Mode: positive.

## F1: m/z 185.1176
57.034 35 C3H5O+
69.070 25 C5H9+
71.049 47 C4H7O+
79.054 80 C6H7+
81.070 134 C6H9+
84.960 55
85.065 999 C5H9O+
86.068 59
91.054 39 C7H7+ (C3H10O3 lost)
93.070 58 C7H9+ (C3H8O3 lost)
95.086 75 C7H11+ (C3H6O3 lost)
97.065 41 C6H9O+ (C4H8O2 lost)
97.101 74 C7H13+ (C3H4O3 lost)
107.086 260 C8H11+ (C2H6O3 lost)
108.089 27
109.065 421 C7H9O+ (C3H8O2 lost)
110.068 32
121.101 200
123.081 69 C8H11O+ (C2H6O2 lost)
125.060 25 C7H9O2+ (C3H8O lost)
125.096 193 C8H13O+ (C2H4O2 lost)
127.076 34 C7H11O2+ (C3H6O lost)
131.086 110
139.112 80 C9H15O+ (CH2O2 lost)
149.096 162 C10H13O+ (2 H2O lost)
167.107 263 C10H15O2+ (H2O lost)
168.110 33
185.116 25 C10H17O3+ (precursor)
Identity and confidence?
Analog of 6-[(2Z)-pent-2-en-1-yl]oxan-2-one (CCC=CCC1CCCC(=O)O1); mass difference +15.9949, +O. Ion C10H17O3+, neutral C10H16O3. Treat the relationship as a lead only. Observed at 2.6 min.

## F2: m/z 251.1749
55.055 44 C4H7+
57.034 62 C3H5O+
59.050 551 C3H7O+
60.053 20
73.065 27 C4H9O+
81.070 22 C6H9+
91.054 26 C7H7+
93.070 32 C7H9+
95.086 69 C7H11+
97.076 271 C5H9N2+
99.044 43 C5H7O2+
99.055 53 C4H7N2O+
101.060 81 C5H9O2+
107.085 27 C8H11+
117.091 88 C6H13O2+
119.086 40 C9H11+
123.081 33 C8H11O+
135.080 24 C9H11O+
137.096 30 C9H13O+
150.128 162 C10H16N+
151.131 47
154.123 79 C9H16NO+ (C5H7NO lost)
166.123 80 C10H16NO+ (C4H7NO lost)
175.112 24 C12H15O+ (C2H8N2O lost)
233.165 40 C14H21N2O+ (H2O lost)
234.112 21
234.149 57 C14H20NO2+ (NH3 lost)
251.175 999 C14H23N2O2+ (precursor)
Best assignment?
C14H23N2O2+ fits the precursor and fragments; [M+H]+ of C14H22N2O2. Structure not assigned. Observed at 2.7 min.

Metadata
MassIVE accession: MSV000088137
